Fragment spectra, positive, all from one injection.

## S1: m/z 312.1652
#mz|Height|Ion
295.1366|0.15|
294.1342|0.12|
294.0970|0.21|
231.1224|0.17|
177.1122|0.23|C8H17O4+
133.0861|0.16|C6H13O3+
103.0394|0.75|C4H7O3+
99.0445|0.29|C5H7O2+
89.0603|0.45|C4H9O2+
87.0446|1.00|C4H7O2+
Annotation: Ion C12H26NO8+, likely [M+NH4]+ of C12H22O8; structure open. Class: Carboxylic acids and derivatives. Confidence 0.96. tR 164 s.
Chance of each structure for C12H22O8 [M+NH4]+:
COC(=O)CCOCCOCCOCCOCC(=O)O 0.10
something else 0.90

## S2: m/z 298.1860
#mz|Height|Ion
280.1181|0.05|
280.0813|0.04|
263.1491|0.05|C12H23O6+
175.0966|0.22|
131.0704|0.07|C6H11O3+
89.0602|0.06|C4H9O2+
87.0446|1.00|C4H7O2+
Annotation: Ion C12H28NO7+, likely [M+NH4]+ of C12H24O7; structure open. Confidence 0.95. tR 164 s.

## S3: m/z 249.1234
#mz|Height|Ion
249.1243|1.00|C13H17N2O3+ precursor
232.0966|0.02|C13H14NO3+
231.1501|0.03|
231.1131|0.36|C13H15N2O2+
231.0758|0.03|
221.1420|0.03|
204.1141|0.10|
203.1191|0.07|C12H15N2O+
162.1026|0.18|
122.0715|0.04|
Annotation: The ion is C13H17N2O3+. Confidence 0.97. tR 167 s.

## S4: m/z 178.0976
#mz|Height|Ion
178.0974|1.00|C9H12N3O+ precursor
163.0739|0.14|C8H9N3O+•
160.0870|0.03|C9H10N3+
150.1025|0.17|C8H12N3+
137.0709|0.14|C7H9N2O+
134.0713|0.03|C7H8N3+
133.0761|0.04|C8H9N2+
123.0918|0.02|
109.0763|0.11|C6H9N2+
82.0657|0.08|C5H8N+
Annotation: The ion is C9H12N3O+. Confidence 1.00. tR 169 s.

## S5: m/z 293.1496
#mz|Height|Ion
293.1505|1.00|C15H21N2O4+ precursor
276.1238|0.03|C15H18NO4+
275.1395|0.22|C15H19N2O3+
275.1025|0.09|
261.1357|0.04|
257.1295|0.03|C15H17N2O2+
249.1594|0.04|
247.1443|0.05|C14H19N2O2+
247.1073|0.05|
231.1494|0.09|C14H19N2O+
Annotation: The ion is C15H21N2O4+. Confidence 0.99. tR 170 s.

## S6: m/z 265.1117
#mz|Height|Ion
265.1129|1.00|C12H17N4OS+ precursor
247.1440|0.06|
247.1072|0.25|
237.1167|0.16|C11H17N4S+
229.0972|0.14|
220.0902|0.16|C11H14N3S+
191.1294|0.03|C10H15N4+
123.0792|0.33|
122.0715|0.29|C6H8N3+
81.0452|0.03|C4H5N2+
Annotation: The ion is C12H17N4OS+. Confidence 0.93. tR 171 s.

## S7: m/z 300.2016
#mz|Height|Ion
283.1747|0.57|
195.1225|0.04|C8H19O5+ (*OCCOCCOCCOCCO)
177.1120|0.21|
133.0859|0.64|C6H13O3+ (*CCOCCOCCO)
89.0601|1.00|C4H9O2+ (*CCOCCO)
Annotation: C12H26O7, seen as [M+NH4]+; assigned to Hexaethylene glycol, OCCOCCOCCOCCOCCOCCO. Confidence 0.95. tR 172 s.
Chance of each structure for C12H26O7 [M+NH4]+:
Hexaethylene glycol, OCCOCCOCCOCCOCCOCCO 0.95
something else 0.05

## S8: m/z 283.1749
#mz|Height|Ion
283.1753|0.11|C12H27O7+ precursor
177.1122|0.10|C8H17O4+ (*CCOCCOCCOCCO)
133.0860|0.49|C6H13O3+ (*CCOCCOCCO)
89.0602|1.00|C4H9O2+ (*CCOCCO)
Annotation: Neutral formula C12H26O7 ([M+H]+); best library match Hexaethylene glycol, SMILES O(CCO)CCOCCOCCOCCOCCO. May be an in-source fragment of S7. tR 174 s.

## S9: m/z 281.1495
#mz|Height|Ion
281.1496|1.00|C14H21N2O4+ precursor
264.1229|0.05|
263.1388|0.12|
263.1025|0.06|
246.1125|0.02|C14H16NO3+
235.1074|0.02|
218.1176|0.03|C13H16NO2+
165.1023|0.02|C9H13N2O+
147.0917|0.22|C9H11N2+
87.0446|0.02|C4H7O2+
Annotation: The ion is C14H21N2O4+. Confidence 0.94. tR 175 s.

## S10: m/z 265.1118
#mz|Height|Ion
265.1120|1.00|C12H17N4OS+ precursor
247.1067|0.08|
237.1167|0.18|C11H17N4S+
229.0974|0.04|
220.0901|0.19|C11H14N3S+
191.1294|0.04|C10H15N4+
174.1026|0.04|C10H12N3+
123.0792|0.39|
122.0714|0.34|C6H8N3+
81.0452|0.04|C4H5N2+
Annotation: The ion is C12H17N4OS+. Confidence 0.93. tR 177 s.

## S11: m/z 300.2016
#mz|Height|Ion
283.1749|0.56|
195.1226|0.04|C8H19O5+ (*OCCOCCOCCOCCO)
177.1121|0.20|
133.0860|0.62|C6H13O3+ (*CCOCCOCCO)
89.0602|1.00|C4H9O2+ (*CCOCCO)
Annotation: C12H26O7, seen as [M+NH4]+; assigned to Hexaethylene glycol, OCCOCCOCCOCCOCCOCCO. Class: Organooxygen compounds. Confidence 0.95. tR 178 s.
Chance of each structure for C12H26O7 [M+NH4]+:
Hexaethylene glycol, OCCOCCOCCOCCOCCOCCO 0.95
something else 0.05

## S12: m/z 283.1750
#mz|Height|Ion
283.1720|0.13|
177.1123|0.10|C8H17O4+ (*CCOCCOCCOCCO)
133.0861|0.47|C6H13O3+ (*CCOCCOCCO)
89.0603|1.00|C4H9O2+ (*CCOCCO)
Annotation: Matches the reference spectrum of Hexaethylene glycol. Formula C12H26O7, ion [M+H]+, structure OCCOCCOCCOCCOCCOCCO. Possibly an in-source product of S11. tR 179 s.

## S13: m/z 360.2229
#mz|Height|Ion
307.1752|0.06|C14H27O7+
219.1227|0.14|
175.0966|0.06|C8H15O4+
131.0704|0.27|C6H11O3+
113.0600|0.07|C6H9O2+
89.0602|0.09|C4H9O2+
87.0446|1.00|C4H7O2+
Annotation: The ion is C14H34NO9+. Another ion of the same compound would help confirm this. Confidence 0.95. tR 181 s.

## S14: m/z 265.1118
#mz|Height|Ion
265.1117|1.00|C12H17N4OS+ precursor
247.1439|0.10|
237.1166|0.19|C11H17N4S+
220.0901|0.19|C11H14N3S+
191.1292|0.04|C10H15N4+
174.1026|0.04|C10H12N3+
123.0792|0.40|
122.0714|0.36|C6H8N3+
103.0393|0.04|
81.0452|0.05|C4H5N2+
Annotation: The ion is C12H17N4OS+. Confidence 0.93. tR 184 s.

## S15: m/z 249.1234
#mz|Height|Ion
249.1236|0.57|C13H17N2O3+ precursor
231.1129|1.00|C13H15N2O2+
216.0894|0.07|
203.1186|0.06|C12H15N2O+
Annotation: Ion C13H17N2O3+, likely [M+H]+ of C13H16N2O3; structure open. Confidence 0.90. tR 185 s.
Chance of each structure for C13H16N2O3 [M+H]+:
Cc1c(N)c(O)c2c(C)c3n(c2c1O)CCC3O 0.05
Cc1c(CO)c2c(n1C)C(=O)C=C(N(C)C)C2=O 0.05
CC1=C(N2CC2)C(=O)C(CCO)=C(N2CC2)C1=O 0.03
something else 0.87

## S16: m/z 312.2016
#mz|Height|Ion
259.1542|0.10|C13H23O5+
219.1227|0.11|C10H19O5+
195.1228|0.17|C8H19O5+
133.0860|0.11|C6H13O3+
104.0427|0.25|
103.0394|0.55|C4H7O3+
101.0602|1.00|C5H9O2+
89.0602|0.18|C4H9O2+
87.0446|0.45|C4H7O2+
83.0498|0.30|C5H7O+
Annotation: Ion C13H30NO7+, likely [M+NH4]+ of C13H26O7; structure open. Confidence 0.95. tR 186 s.
Chance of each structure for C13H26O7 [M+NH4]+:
CC(=O)COCCOCCOCCOCCOCCO 0.23
something else 0.77

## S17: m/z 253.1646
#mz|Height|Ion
236.0920|0.08|
235.1446|0.10|
235.1089|0.10|
189.0901|0.08|
161.0962|0.08|
133.0862|0.61|C6H13O3+
103.0758|0.07|C5H11O2+
103.0395|0.11|C4H7O3+
89.0603|1.00|C4H9O2+
87.0447|0.07|C4H7O2+
Annotation: Ion C11H25O6+, likely [M+H]+ of C11H24O6; structure open. Class: Organooxygen compounds. Confidence 0.95. tR 187 s.

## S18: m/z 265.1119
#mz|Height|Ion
265.1117|1.00|C12H17N4OS+ precursor
247.1439|0.10|
237.1166|0.20|C11H17N4S+
220.0902|0.19|C11H14N3S+
191.1291|0.04|C10H15N4+
174.1026|0.04|C10H12N3+
123.0792|0.40|
122.0714|0.35|C6H8N3+
115.0453|0.03|
81.0453|0.05|C4H5N2+
Annotation: The ion is C12H17N4OS+. Confidence 0.93. tR 190 s.

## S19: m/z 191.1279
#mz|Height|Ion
133.0860|0.05|C6H13O3+
117.0913|0.11|C6H13O2+
115.0757|1.00|C6H11O2+
97.0653|0.55|C6H9O+
87.0810|0.06|C5H11O+
75.0447|0.84|C3H7O2+
Annotation: The ion is C9H19O4+. Confidence 1.00. tR 191 s.

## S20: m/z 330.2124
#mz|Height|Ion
263.1490|0.09|C12H23O6+
175.0966|0.29|C8H15O4+
131.0704|0.09|C6H11O3+
103.0394|0.06|C4H7O3+
89.0602|0.09|C4H9O2+
87.0446|1.00|C4H7O2+
Annotation: The ion is C13H32NO8+. Another ion of the same compound would help confirm this. Confidence 0.92. tR 191 s.

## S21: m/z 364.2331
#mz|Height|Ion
346.2226|1.00|C17H32NO6+
328.2120|0.13|C17H30NO5+
147.1169|0.04|C11H15+
120.0658|0.20|C4H10NO3+
102.0554|0.53|C4H8NO2+
Annotation: Best ion formula, uncertain: C17H34NO7+. Confidence 0.76. tR 191 s.

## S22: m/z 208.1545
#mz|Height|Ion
191.1278|0.21|C9H19O4+
190.1227|0.10|
190.0857|0.04|
173.1173|0.06|C9H17O3+
133.0860|0.09|C6H13O3+
117.0913|0.24|C6H13O2+
115.0757|1.00|C6H11O2+
97.0653|0.23|C6H9O+
75.0447|0.19|C3H7O2+
Annotation: Ion C9H22NO4+, likely [M+NH4]+ of C9H18O4; structure open. Confidence 0.98. tR 192 s.

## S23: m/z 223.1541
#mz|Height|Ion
223.1549|0.10|C10H23O5+ precursor
165.1123|0.06|C7H17O4+
161.1173|0.05|C8H17O3+
147.1016|0.22|C7H15O3+
117.0912|0.05|C6H13O2+
107.0706|0.07|C4H11O3+
103.0758|1.00|C5H11O2+
101.0602|0.06|C5H9O2+
89.0602|0.95|C4H9O2+
87.0446|0.04|C4H7O2+
Annotation: The ion is C10H23O5+. Confidence 1.00. tR 193 s.

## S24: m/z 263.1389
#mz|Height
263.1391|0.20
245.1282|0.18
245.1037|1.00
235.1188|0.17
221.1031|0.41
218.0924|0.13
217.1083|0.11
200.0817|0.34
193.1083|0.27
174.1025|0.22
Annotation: Unassigned. tR 194 s.

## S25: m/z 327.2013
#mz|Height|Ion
327.2015|0.09|C14H31O8+ precursor
177.1122|0.12|C8H17O4+
133.0860|0.58|C6H13O3+
89.0602|1.00|C4H9O2+
Annotation: The ion is C14H31O8+. Confidence 1.00. tR 195 s.

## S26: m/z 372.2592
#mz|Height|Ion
372.2637|0.10|C16H38NO8+ precursor
337.1303|0.04|
327.2014|0.89|C14H31O8+
283.1751|0.06|C12H27O7+
239.1489|0.06|C10H23O6+
221.1381|0.05|
177.1122|0.29|C8H17O4+
133.0860|0.97|C6H13O3+
103.0394|0.05|C4H7O3+
89.0603|1.00|C4H9O2+
Annotation: Ion C16H38NO8+, likely [M+NH4]+ of C16H34O8; structure open. Confidence 0.96. tR 196 s.
Chance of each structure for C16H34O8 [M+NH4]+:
CCOCCOCCOCCOCCOCCOCCOCCO 0.20
something else 0.80

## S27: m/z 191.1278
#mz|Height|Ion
173.0351|0.07|
173.0230|0.07|
145.1012|0.10|
131.0855|0.06|
115.0757|1.00|C6H11O2+
105.0550|0.07|C4H9O3+
97.0653|0.68|C6H9O+
87.0810|0.07|C5H11O+
87.0446|0.46|C4H7O2+
75.0448|0.16|C3H7O2+
Annotation: The ion is C9H19O4+. Confidence 1.00. tR 197 s.

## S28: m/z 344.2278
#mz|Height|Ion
327.2013|0.41|
177.1121|0.19|C8H17O4+ (*CCOCCOCCOCCO)
133.0860|0.75|C6H13O3+ (*CCOCCOCCO)
89.0602|1.00|C4H9O2+ (*CCOCCO)
Annotation: C14H30O8, seen as [M+NH4]+; assigned to heptaethylene glycol, OCCOCCOCCOCCOCCOCCOCCO. Confidence 0.96. tR 199 s.
Chance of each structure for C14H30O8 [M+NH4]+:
heptaethylene glycol, OCCOCCOCCOCCOCCOCCOCCO 0.96
something else 0.04

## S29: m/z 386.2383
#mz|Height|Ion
386.2375|0.15|C16H36NO9+ precursor
351.1068|0.15|
341.1807|0.75|C14H29O9+
177.1123|0.15|C8H17O4+
147.0653|0.18|C6H11O4+
133.0861|0.61|C6H13O3+
131.0705|0.17|C6H11O3+
103.0394|1.00|C4H7O3+
89.0603|0.58|C4H9O2+
87.0446|0.45|C4H7O2+
Annotation: Ion C16H36NO9+, likely [M+NH4]+ of C16H32O9; structure open. Confidence 0.95. tR 206 s.
Chance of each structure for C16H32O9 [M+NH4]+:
CCOC(=O)COCCOCCOCCOCCOCCOCCO 0.14
something else 0.86

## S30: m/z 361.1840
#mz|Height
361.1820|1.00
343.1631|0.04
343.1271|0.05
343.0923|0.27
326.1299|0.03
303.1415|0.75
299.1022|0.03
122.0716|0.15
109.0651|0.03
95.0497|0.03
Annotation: Unassigned. tR 211 s.

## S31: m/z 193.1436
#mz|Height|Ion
151.1121|0.04|
151.0867|0.12|
147.0803|0.04|
135.1019|0.05|C6H15O3+
117.0914|1.00|C6H13O2+
99.0810|0.11|C6H11O+
Annotation: Ion C9H21O4+, likely [M+H]+ of C9H20O4; structure open. Confidence 0.97. tR 211 s.

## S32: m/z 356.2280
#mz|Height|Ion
338.1375|0.09|
239.1562|0.17|
133.0861|0.26|C6H13O3+
109.0652|0.09|C7H9O+
104.0427|0.09|
103.0394|0.40|C4H7O3+
101.0602|1.00|C5H9O2+
89.0603|0.34|C4H9O2+
87.0446|0.66|C4H7O2+
83.0498|0.33|C5H7O+
Annotation: Ion C15H34NO8+, likely [M+NH4]+ of C15H30O8; structure open. Confidence 0.92. tR 212 s.

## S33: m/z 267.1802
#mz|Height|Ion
209.1382|0.10|C9H21O5+
191.1278|0.11|C9H19O4+
151.0966|0.11|C6H15O4+
147.1015|0.07|C7H15O3+
133.0860|1.00|C6H13O3+
117.0913|0.09|C6H13O2+
115.0756|0.10|C6H11O2+
103.0758|0.18|C5H11O2+
89.0603|1.00|C4H9O2+
75.0447|0.42|C3H7O2+
Annotation: Ion C12H27O6+, likely [M+H]+ of C12H26O6; structure open. Confidence 0.98. tR 214 s.

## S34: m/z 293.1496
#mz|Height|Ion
293.1500|1.00|C15H21N2O4+ precursor
276.1233|0.03|C15H18NO4+
275.1392|0.56|C15H19N2O3+
275.1035|0.03|
261.1235|0.03|C14H17N2O3+
257.1278|0.04|
248.1283|0.05|C14H18NO3+
247.1442|0.09|C14H19N2O2+
229.1360|0.04|
Annotation: Ion C15H21N2O4+, likely [M+H]+ of C15H20N2O4; structure open. Confidence 0.74. tR 215 s.
Chance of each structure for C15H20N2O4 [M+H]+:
Bripiodionen, CC(C)C1OC(=C2C(=O)C(CC(N)=O)N=C2O)C=CC1C 0.06
Epiderstatin, CC1CC(C)C(O)=NC1=CC(=O)CC1CC(=O)N=C(O)C1 0.05
something else 0.89

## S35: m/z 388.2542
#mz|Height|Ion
371.2275|0.28|
177.1122|0.22|C8H17O4+ (*CCOCCOCCOCCO)
133.0860|0.69|C6H13O3+ (*CCOCCOCCO)
89.0602|1.00|C4H9O2+ (*CCOCCO)
87.0446|0.05|C4H7O2+
Annotation: C16H34O9, seen as [M+NH4]+; assigned to Octaethylene glycol, OCCOCCOCCOCCOCCOCCOCCOCCO. Class: Organooxygen compounds. Confidence 0.91. tR 215 s.
Chance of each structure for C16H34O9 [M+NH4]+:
Octaethylene glycol, OCCOCCOCCOCCOCCOCCOCCOCCO 0.91
something else 0.09

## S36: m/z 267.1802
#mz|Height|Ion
191.1277|0.04|C9H19O4+
151.0965|0.07|C6H15O4+
147.1016|0.22|C7H15O3+
133.0860|0.36|C6H13O3+
115.0756|0.04|C6H11O2+
103.0758|0.36|C5H11O2+
101.0602|0.05|C5H9O2+
89.0602|1.00|C4H9O2+
87.0446|0.04|C4H7O2+
75.0447|0.13|C3H7O2+
Annotation: Ion C12H27O6+, likely [M+H]+ of C12H26O6; structure open. Confidence 0.96. tR 220 s.

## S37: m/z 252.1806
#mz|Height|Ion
235.1539|0.05|C11H23O5+
217.1434|0.25|C11H21O4+
177.1121|0.04|C8H17O4+
159.1015|0.10|C8H15O3+
119.0704|0.05|C5H11O3+
115.0756|0.51|C6H11O2+
103.0757|0.18|C5H11O2+
101.0601|1.00|C5H9O2+
97.0652|0.11|C6H9O+
Annotation: Ion C11H26NO5+, likely [M+NH4]+ of C11H22O5; structure open. Confidence 0.99. tR 222 s.

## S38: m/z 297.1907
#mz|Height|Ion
297.1893|0.24|C13H29O7+ precursor
280.1184|0.28|
279.1298|0.30|
261.1137|0.21|
233.1155|0.24|
205.0856|0.18|
133.0861|0.41|C6H13O3+
103.0758|1.00|C5H11O2+
103.0395|0.31|C4H7O3+
89.0603|0.92|C4H9O2+
Annotation: Ion C13H29O7+, likely [M+H]+ of C13H28O7; structure open. Confidence 0.97. tR 222 s.
Chance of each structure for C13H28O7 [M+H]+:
hexaethylene glycol monomethyl ether, COCCOCCOCCOCCOCCOCCO 0.46
something else 0.54

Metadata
Study organism: Bacillariophyta
Acquired on: Q Exactive
Preparation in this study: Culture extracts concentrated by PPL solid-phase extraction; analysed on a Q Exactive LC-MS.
Study design: The design appears to include several culture groups (coded 1, 2 and C) with blanks and a pooled QC.
Extract: PPL solid-phase extraction
Data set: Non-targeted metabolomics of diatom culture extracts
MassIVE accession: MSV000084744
